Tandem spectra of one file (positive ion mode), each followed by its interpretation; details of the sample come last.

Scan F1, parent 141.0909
**>20%** 113.0597 [C6H9O2+ loss of C2H4] 141.0912 [precursor]
**5-20%** 67.0544 [C5H7+ loss of C3H6O2] 71.0492 [C4H7O+ loss of C4H6O] 95.0490 [C6H7O+ loss of C2H6O] 100.0244 116.9718 118.0351
**<5%** 57.0338 67.9350 70.0652 95.0854 117.9756 118.9672
Annotation: Composition C8H13O2+; not identified further. Estimated probability 1.00. RT = 12.7 min.
Candidates, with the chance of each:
Ethyl 3-oxohexanoate, CCCC(=O)CC(=O)OCC as [M+H-H2O]+: 0.17
ethyl hex-4-ynoate, CC#CCCC(=O)OCC as [M+H]+: 0.03
none of these: 0.80

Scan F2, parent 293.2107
**>20%** 149.0233 275.2013 [C18H27O2+ loss of H2O] 293.2108 [precursor]
**5-20%** 81.0699 [C6H9+] 83.0854 [C6H11+] 109.0649 [C7H9O+ loss of C11H20O2] 109.1014 [C8H13+ loss of C10H16O3] 121.1012 [C9H13+ loss of C9H16O3] 149.0961 [C10H13O+ loss of C8H16O2] 151.1120 [C10H15O+ loss of C8H14O2] 163.1111 [C11H15O+ loss of C7H14O2] 177.1275 [C12H17O+ loss of C6H12O2] 223.1328 [C13H19O3+ loss of C5H10] 257.1897 [C18H25O+ loss of 2 H2O]
Annotation: Composition C18H29O3+; not identified further. Estimated probability 1.00. RT = 12.8 min

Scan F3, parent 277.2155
**>20%** 277.2159 [precursor]
**5-20%** 67.0544 [C5H7+] 81.0699 [C6H9+ loss of C12H20O2] 93.0699 [C7H9+ loss of C11H20O2] 95.0855 [C7H11+ loss of C11H18O2] 107.0856 [C8H11+ loss of C10H18O2] 121.1011 [C9H13+ loss of C9H16O2] 135.1168 [C10H15+ loss of C8H14O2] 147.1166 [C11H15+ loss of C7H14O2] 149.1324 [C11H17+ loss of C7H12O2] 161.1325 [C12H17+ loss of C6H12O2] 163.1480 [C12H19+ loss of C6H10O2] 221.1536 [C14H21O2+ loss of C4H8] 259.2059 [C18H27O+ loss of H2O]
Annotation: Composition C18H29O2+; not identified further. Estimated probability 1.00. RT = 12.9 min

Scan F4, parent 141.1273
**>20%** 71.0492 [C4H7O+ loss of C5H10] 71.0856 [C5H11+ loss of C4H6O] 99.0804 [C6H11O+ loss of C3H6] 141.1274 [precursor]
**5-20%** 67.0543 [C5H7+ loss of C4H10O] 81.0698 [C6H9+ loss of C3H8O] 100.0245
**<5%** 55.0545 [C4H7+ loss of C5H10O] 85.0646 [C5H9O+ loss of C4H8] 95.0853 [C7H11+ loss of C2H6O] 116.9719 118.0347 118.9675 123.1168
Annotation: Composition C9H17O+; not identified further. Estimated probability 1.00. RT = 13.0 min

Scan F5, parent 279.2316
**>20%** 81.0699 [C6H9+ loss of C12H22O2] 95.0855 [C7H11+ loss of C11H20O2] 109.1012 [C8H13+ loss of C10H18O2] 261.2212 [C18H29O+ loss of H2O] 279.2317 [precursor]
**5-20%** 67.0544 [C5H7+] 69.0700 [C5H9+] 107.0856 [C8H11+ loss of C10H20O2] 121.1014 [C9H13+ loss of C9H18O2] 123.1169 [C9H15+ loss of C9H16O2] 135.1169 [C10H15+ loss of C8H16O2] 137.1325 [C10H17+ loss of C8H14O2] 161.1325 [C12H17+ loss of C6H14O2] 243.2111 [C18H27+ loss of 2 H2O]
Annotation: Composition C18H31O2+; not identified further. Likely class: Fatty Acyls. Estimated probability 1.00. RT = 13.0 min

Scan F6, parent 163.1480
**>20%** 81.0699 [C6H9+ loss of C6H10] 95.0855 [C7H11+ loss of C5H8] 107.0856 [C8H11+ loss of C4H8] 121.1012 [C9H13+ loss of C3H6] 163.1481 [precursor]
**5-20%** 79.0542 [C6H7+ loss of C6H12] 93.0698 [C7H9+ loss of C5H10] 107.0494 116.9654 121.0649 135.1168 [C10H15+ loss of C2H4] 139.9822
**<5%** 67.0542 [C5H7+ loss of C7H12] 91.0538 [C7H7+ loss of C5H12]
Annotation: Composition C12H19+; not identified further. Estimated probability 1.00. RT = 13.1 min

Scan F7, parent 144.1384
**>20%** 88.0756 [C4H10NO+ loss of C4H8] 144.1382 [precursor]
**5-20%** 57.0702 [C4H9+ loss of C4H9NO] 74.0600 [C3H8NO+ loss of C5H10] 85.0283 98.0600 98.0965 [C6H12N+ loss of C2H6O] 102.0913 [C5H12NO+ loss of C3H6] 120.9647
**<5%** 57.0727 70.0653 [C4H8N+ loss of C4H10O] 84.9597 121.9663 126.0548
Annotation: Likely formula C8H17NO ([M+H]+, ion C8H18NO+). Estimated probability 0.99. RT = 13.1 min.
Candidates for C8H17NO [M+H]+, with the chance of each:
Octanamide, CCCCCCCC(N)=O: 0.49
none of these: 0.51

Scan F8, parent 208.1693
**>20%** 107.0854 [C8H11+ loss of C5H11NO] 110.0960 [C7H12N+ loss of C6H10O] 124.1121 [C8H14N+ loss of C5H8O] 180.1748 [C12H22N+ loss of CO]
**5-20%** 57.0701 [C4H9+ loss of C9H13NO] 67.0543 [C5H7+ loss of C8H15NO] 81.0700 [C6H9+ loss of C7H13NO] 84.0810 [C5H10N+ loss of C8H12O] 93.0697 [C7H9+ loss of C6H13NO] 95.0857 [C7H11+ loss of C6H11NO] 96.0807 [C6H10N+ loss of C7H12O] 121.1015 [C9H13+ loss of C4H9NO] 138.1281 [C9H16N+ loss of C4H6O] 208.1696 [precursor]
Annotation: Composition C13H22NO+; not identified further. Estimated probability 0.97. RT = 13.1 min

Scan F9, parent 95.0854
**>20%** 55.0545 [C4H7+ loss of C3H4] 67.0543 [C5H7+ loss of C2H4] 95.0854 [precursor]
**5-20%** 53.9977 54.0341 72.0280 81.0331 93.0699
**<5%** 53.0389 65.0388 71.0291 80.0622
Annotation: Composition C7H11+; not identified further. Estimated probability 1.00. RT = 13.2 min

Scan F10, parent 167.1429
**>20%** 69.0700 [C5H9+ loss of C6H10O] 83.0854 [C6H11+ loss of C5H8O] 107.0855 [C8H11+ loss of C3H8O] 149.1324 [C11H17+ loss of H2O] 167.1427 [precursor]
**5-20%** 67.0543 [C5H7+ loss of C6H12O] 71.0491 [C4H7O+ loss of C7H12] 81.0699 [C6H9+ loss of C5H10O] 93.0697 [C7H9+ loss of C4H10O] 95.0854 [C7H11+ loss of C4H8O] 97.0646 [C6H9O+ loss of C5H10] 109.1013 [C8H13+ loss of C3H6O] 111.0806 [C7H11O+ loss of C4H8] 121.1014 [C9H13+ loss of C2H6O]
Annotation: Composition C11H19O+; not identified further. Estimated probability 1.00. RT = 13.2 min

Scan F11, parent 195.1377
**>20%** 81.0699 [C6H9+ loss of C6H10O2] 93.0699 [C7H9+ loss of C5H10O2] 95.0854 [C7H11+ loss of C5H8O2] 133.1011 [C10H13+ loss of C2H6O2] 135.1168 [C10H15+ loss of C2H4O2] 149.1321 [C11H17+ loss of CH2O2] 159.1169 [C12H15+ loss of 2 H2O] 177.1275 [C12H17O+ loss of H2O] 195.1380 [precursor]
**5-20%** 67.0543 [C5H7+ loss of C7H12O2] 81.0334 [C5H5O+ loss of C7H14O] 107.0856 [C8H11+ loss of C4H8O2] 112.9668 131.0852 [C10H11+ loss of C2H8O2]
Annotation: Composition C12H19O2+; not identified further. Estimated probability 1.00. RT = 13.2 min

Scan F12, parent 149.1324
**>20%** 81.0699 [C6H9+ loss of C5H8] 93.0698 [C7H9+ loss of C4H8] 107.0855 [C8H11+ loss of C3H6] 121.0284 149.1324 [precursor]
**5-20%** 67.0544 [C5H7+ loss of C6H10] 69.0700 [C5H9+ loss of C6H8] 79.0542 [C6H7+ loss of C5H10] 121.1012 [C9H13+ loss of C2H4]
**<5%** 55.0545 [C4H7+ loss of C7H10] 65.0387 [C5H5+ loss of C6H12] 91.0542 [C7H7+ loss of C4H10] 95.0855 [C7H11+ loss of C4H6] 105.0338
Annotation: Composition C11H17+; not identified further. Estimated probability 1.00. RT = 13.2 min

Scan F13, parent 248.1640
**>20%** 162.0912 [C10H12NO+ loss of C5H10O] 218.1537 [C14H20NO+ loss of CH2O] 248.1643 [precursor]
**5-20%** 206.1535 [C13H20NO+ loss of C2H2O] 225.0425
**<5%** 57.0702 [C4H9+ loss of C11H13NO2] 86.9331 101.0879 139.0570 192.1022 [C11H14NO2+ loss of C4H8] 212.9337 218.1740 218.2504 230.0377
Annotation: Composition C15H22NO2+; not identified further. Estimated probability 0.99. RT = 13.2 min

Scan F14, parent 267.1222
**>20%** 207.1014 [C12H15O3+ loss of C2H4O2] 223.1326 [C13H19O3+ loss of CO2] 225.1118 [C12H17O4+ loss of C2H2O] 249.1118 [C14H17O4+ loss of H2O] 267.1224 [precursor]
**5-20%** 165.0544 [C9H9O3+ loss of C5H10O2] 205.1223 [C13H17O2+ loss of CH2O3] 211.0598 [C10H11O5+ loss of C4H8] 221.1177 [C13H17O3+ loss of CH2O2]
**<5%** 55.0180 193.0487 231.1018 239.1268 [C13H19O4+ loss of CO]
Annotation: Composition C14H19O5+; not identified further. Estimated probability 1.00. RT = 13.2 min

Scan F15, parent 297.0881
**>20%** 81.0697 [C6H9+] 215.1065 [C14H15O2+ loss of CH3ClO2] 215.9786 223.0516 [C12H12ClO2+ loss of C3H6O2] 243.1010 [C15H15O3+ loss of H3ClO] 251.0826 [C14H16ClO2+ loss of CH2O2] 259.0707 261.0670 [C15H14ClO2+ loss of 2 H2O] 279.0778 [C15H16ClO3+ loss of H2O] 279.2297
**5-20%** 95.0854 [C7H11+] 109.1008 [C8H13+ loss of C7H5ClO4] 256.2615 297.0912 [precursor]
Annotation: Composition C15H18ClO4+; not identified further. Estimated probability 0.98. RT = 13.2 min

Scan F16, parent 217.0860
**>20%** 157.0648 [C11H9O+ loss of C2H4O2] 185.0597 [C12H9O2+ loss of CH4O] 187.0750 [C12H11O2+ loss of CH2O] 202.0620 [C12H10O3+•] 217.0849 [precursor]
**5-20%** 129.0697 [C10H9+ loss of C3H4O3] 159.0803 [C11H11O+ loss of C2H2O2] 189.0909 [C12H13O2+ loss of CO] 199.1124
**<5%** 52.0405 92.0796 121.0434 128.8586
Annotation: Composition C13H13O3+; not identified further. Estimated probability 1.00. RT = 13.2 min

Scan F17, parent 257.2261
**>20%** 257.2261 [precursor]
**5-20%** 95.0857 [C7H11+ loss of C12H18] 109.1013 [C8H13+ loss of C11H16] 121.1011 [C9H13+ loss of C10H16] 135.1166 [C10H15+ loss of C9H14] 147.1168 [C11H15+ loss of C8H14] 149.1327 [C11H17+ loss of C8H12] 161.1322 [C12H17+ loss of C7H12] 175.1483 [C13H19+ loss of C6H10]
**<5%** 81.0698 [C6H9+ loss of C13H20] 83.0855 [C6H11+ loss of C13H18] 107.0854 [C8H11+ loss of C11H18] 119.0855 [C9H11+ loss of C10H18] 123.1167 [C9H15+ loss of C10H14]
Annotation: Composition C19H29+; not identified further. Estimated probability 1.00. RT = 13.2 min

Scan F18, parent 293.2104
**>20%** 151.1116 [C10H15O+ loss of C8H14O2] 275.2003 [C18H27O2+ loss of H2O] 293.2108 [precursor]
**5-20%** 67.0544 [C5H7+] 81.0697 [C6H9+] 95.0491 [C6H7O+ loss of C12H22O2] 95.0853 [C7H11+ loss of C11H18O3] 99.0804 [C6H11O+ loss of C12H18O2] 163.1118 [C11H15O+ loss of C7H14O2] 177.1278 [C12H17O+ loss of C6H12O2] 213.9821 223.1330 [C13H19O3+ loss of C5H10] 247.2056 [C17H27O+ loss of CH2O2] 257.1895 [C18H25O+ loss of 2 H2O]
Annotation: Composition C18H29O3+; not identified further. Estimated probability 1.00. RT = 13.2 min

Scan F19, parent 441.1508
**>20%** 119.0490 [C8H7O+] 441.1533 [precursor]
**5-20%** 305.0989 [C14H18NaO6+ loss of C8H8O2] 405.1878
**<5%** 92.0793 107.0489 [C7H7O+] 129.0542 [C6H9O3+] 137.0592 [C8H9O2+] 142.0281 151.1103 169.0465 [C6H10NaO4+] 184.0734 317.0476 398.9422
Annotation: Likely formula C22H26O8 ([M+Na]+, ion C22H26NaO8+). Likely class: Benzene and substituted derivatives. Estimated probability 0.93. RT = 13.2 min

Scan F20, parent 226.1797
**>20%** 163.1484 [C12H19+ loss of CH5NO2] 180.1748 [C12H22N+ loss of CH2O2] 226.1795 [precursor]
**5-20%** 81.0699 [C6H9+ loss of C7H15NO2] 83.0855 [C6H11+ loss of C7H13NO2] 95.0856 [C7H11+ loss of C6H13NO2] 97.1010 [C7H13+ loss of C6H11NO2] 107.0856 [C8H11+ loss of C5H13NO2] 121.1008 [C9H13+ loss of C4H11NO2] 181.1583 [C12H21O+ loss of CH3NO] 198.1855 [C12H24NO+ loss of CO] 208.1689 [C13H22NO+ loss of H2O]
**<5%** 93.0696 [C7H9+ loss of C6H15NO2] 114.0911 [C6H12NO+ loss of C7H12O]
Annotation: Composition C13H24NO2+; not identified further. Estimated probability 1.00. RT = 13.3 min

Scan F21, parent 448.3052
**>20%** 319.2420 [C24H31+ loss of C2H11NO5] 337.2520 [C24H33O+ loss of C2H9NO4] 412.2842 [C26H38NO3+ loss of 2 H2O]
**5-20%** 76.0394 [C2H6NO2+] 158.0813 [C7H12NO3+] 199.1481 [C15H19+] 209.1322 [C16H17+] 213.1636 [C16H21+] 227.1435 [C16H19O+] 227.1796 [C17H23+] 405.2358 430.2959 [C26H40NO4+ loss of H2O]
**<5%** 147.1166 [C11H15+] 159.1169 [C12H15+]
Annotation: Level 2: glycocholic acid | C26H43NO6 | [M+H-H2O]+ | CC(CCC(=O)NCC(=O)O)C1CCC2C3C(O)CC4CC(O)CCC4(C)C3CC(O)C12C Regioisomers cannot be ruled out by MS2. (Lipids and lipid-like molecules / Steroids and steroid derivatives). RT = 13.3 min

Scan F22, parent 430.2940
**>20%** 319.2419 [C24H31+ loss of C2H9NO4] 337.2522 [C24H33O+ loss of C2H7NO3] 412.2841 [C26H38NO3+ loss of H2O]
**5-20%** 76.0393 [C2H6NO2+] 158.0812 [C7H12NO3+] 159.1166 [C12H15+] 199.1483 [C15H19+] 209.1323 [C16H17+] 213.1633 [C16H21+] 227.1428 [C16H19O+] 227.1777 430.2911 [precursor]
**<5%** 225.1634 241.1952 [C18H25+ loss of C8H15NO4]
Annotation: Composition C26H40NO4+; not identified further. Estimated probability 1.00. RT = 13.3 min

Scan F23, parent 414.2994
**>20%** 76.0393 [C2H6NO2+] 158.0811 [C7H12NO3+] 215.1793 [C16H23+ loss of C10H17NO3] 321.2573 [C24H33+ loss of C2H7NO3] 339.2681 [C24H35O+ loss of C2H5NO2] 414.3000 [precursor]
**5-20%** 135.1169 [C10H15+] 147.1169 [C11H15+] 149.1324 [C11H17+] 161.1327 [C12H17+] 175.1483 [C13H19+] 189.1638 [C14H21+] 201.1637 [C15H21+] 238.1439 [C13H20NO3+ loss of C13H20]
Annotation: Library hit: Glycoursodeoxycholic acid; C26H43NO5; [M+H-2H2O]+; N(CC(=O)O)C(=O)CCC(C)C1CCC2C3C(O)CC4CC(O)CCC4(C)C3CCC12C. No standard was run, so an isomer is possible. Compound class: Lipids and lipid-like molecules > Steroids and steroid derivatives. RT = 13.3 min

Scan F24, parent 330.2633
**>20%** 85.0284 [C4H5O2+] 271.1903 [C15H27O4+ loss of C3H9N] 330.2635 [precursor]
**5-20%** 60.0810 [C3H10N+] 71.0855 [C5H11+]
**<5%** 57.0702 85.1011 [C6H13+] 141.1633 144.1018 169.1584 187.1689
Annotation: Fragments are those of a acylcarnitine. Mass fits CAR 11:0, C18H35NO4, as [M+H]+. Branching and the place of the chain on the backbone are not determined. RT = 13.4 min

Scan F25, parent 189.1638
**>20%** 133.1012 [C10H13+ loss of C4H8] 189.1637 [precursor]
**5-20%** 81.0698 [C6H9+ loss of C8H12] 91.0541 [C7H7+ loss of C7H14] 95.0855 [C7H11+ loss of C7H10] 105.0698 [C8H9+ loss of C6H12] 107.0854 [C8H11+ loss of C6H10] 119.0855 [C9H11+ loss of C5H10] 147.1167 [C11H15+ loss of C3H6] 161.1324 [C12H17+ loss of C2H4]
**<5%** 67.0544 [C5H7+ loss of C9H14] 93.0698 [C7H9+ loss of C7H12] 109.1012 [C8H13+ loss of C6H8] 121.1011 [C9H13+ loss of C5H8]
Annotation: Composition C14H21+; not identified further. Estimated probability 1.00. RT = 13.4 min

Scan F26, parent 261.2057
**>20%** 57.0702 [C4H9+] 69.0700 [C5H9+ loss of C9H20O4] 71.0856 [C5H11+ loss of C9H18O4] 81.0700 [C6H9+ loss of C8H20O4] 83.0855 [C6H11+ loss of C8H18O4] 85.0648 [C5H9O+ loss of C9H20O3] 95.0855 [C7H11+ loss of C7H18O4] 97.1010 [C7H13+ loss of C7H16O4] 99.0803 [C6H11O+ loss of C8H18O3] 109.1011 [C8H13+ loss of C6H16O4] 133.1011 [C10H13+ loss of C4H16O4] 147.1169 [C11H15+ loss of C3H14O4] 184.0735 189.1644 [C14H21+ loss of H8O4]
Annotation: C14H29O4+ fits the precursor and fragments; [M+H]+ of C14H28O4. Structure not assigned. RT = 13.4 min

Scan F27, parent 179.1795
**>20%** 67.0543 [C5H7+ loss of C8H16] 81.0699 [C6H9+ loss of C7H14] 95.0855 [C7H11+ loss of C6H12] 109.1011 [C8H13+ loss of C5H10] 123.1167 [C9H15+ loss of C4H8] 155.9748 179.1793 [precursor]
**5-20%** 55.0545 [C4H7+ loss of C9H16] 69.0699 [C5H9+ loss of C8H14] 83.0856 [C6H11+ loss of C7H12] 119.0853 128.9509 137.1327 [C10H17+ loss of C3H6] 161.0958
Annotation: Composition C13H23+; not identified further. Estimated probability 1.00. RT = 13.4 min

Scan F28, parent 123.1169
**>20%** 67.0543 [C5H7+ loss of C4H8] 81.0699 [C6H9+ loss of C3H6] 123.1167 [precursor]
**5-20%** 72.9371 79.0542 [C6H7+ loss of C3H8] 90.9476 95.0490 95.0855 [C7H11+ loss of C2H4]
**<5%** 55.0546 57.0701 80.0494 100.0244 113.9639 118.0352
Annotation: Composition C9H15+; not identified further. Estimated probability 1.00. RT = 13.4 min

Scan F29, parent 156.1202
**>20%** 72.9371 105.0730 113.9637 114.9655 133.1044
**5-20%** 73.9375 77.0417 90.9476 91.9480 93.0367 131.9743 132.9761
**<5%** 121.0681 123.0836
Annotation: Unknown. RT = 13.4 min

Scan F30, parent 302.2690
**>20%** 60.0447 [C2H6NO+] 284.2586 [C17H34NO2+ loss of H2O] 302.2690 [precursor]
**5-20%** 72.0444 [C3H6NO+] 95.0856 [C7H11+] 102.0549 [C4H8NO2+] 228.2324 [C14H30NO+ loss of C3H6O2] 261.1093 266.2473 [C17H32NO+ loss of 2 H2O] 284.2912
**<5%** 104.1069 184.0724 249.2201 260.0764
Annotation: Likely formula C17H35NO3 ([M+H]+, ion C17H36NO3+). Estimated probability 0.92. RT = 13.5 min

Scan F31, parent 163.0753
**>20%** 105.0335 [C7H5O+ loss of C3H6O] 163.0753 [precursor]
**5-20%** 107.0856 [C8H11+ loss of C2O2] 145.0648 [C10H9O+ loss of H2O]
**<5%** 81.0699 93.0699 112.9666 117.0700 121.1011 121.9567 135.1170
Annotation: Composition C10H11O2+; not identified further. Estimated probability 1.00. RT = 13.5 min

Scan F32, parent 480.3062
**>20%** 339.2894 [C21H39O3+ loss of C2H8NO4P]
**5-20%** 62.0603 [C2H8NO+] 104.1070 [C5H14NO+] 184.0732 [C5H15NO4P+] 408.2079 444.1837
**<5%** 57.0703 69.0703 95.0853 [C7H11+] 162.8220 308.2946 [C20H38NO+ loss of C3H9O6P] 430.2074 462.2962 465.5034
Annotation: Composition C23H47NO7P+; not identified further. Likely class: Glycerophospholipids. Estimated probability 1.00. RT = 13.5 min

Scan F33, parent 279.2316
**>20%** 67.0543 [C5H7+] 81.0699 [C6H9+ loss of C12H22O2] 95.0855 [C7H11+ loss of C11H20O2] 99.0804 [C6H11O+ loss of C12H20O] 109.1012 [C8H13+ loss of C10H18O2] 279.2315 [precursor]
**5-20%** 71.0855 [C5H11+] 123.1168 [C9H15+ loss of C9H16O2] 137.1324 [C10H17+ loss of C8H14O2] 147.1167 [C11H15+ loss of C7H16O2] 163.1480 [C12H19+ loss of C6H12O2] 165.1273 [C11H17O+ loss of C7H14O] 243.2104 [C18H27+ loss of 2 H2O] 261.2210 [C18H29O+ loss of H2O]
Annotation: Composition C18H31O2+; not identified further. Estimated probability 1.00. RT = 13.5 min

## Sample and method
Organism: Homo sapiens
Run details: method: LC-MS/MS positive, data-dependent MS2 setting IE1; material: serum (reference material SRM 909c)
Project: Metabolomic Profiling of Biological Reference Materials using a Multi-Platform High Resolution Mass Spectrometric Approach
Tags: Metabolomics, Biofluid
MassIVE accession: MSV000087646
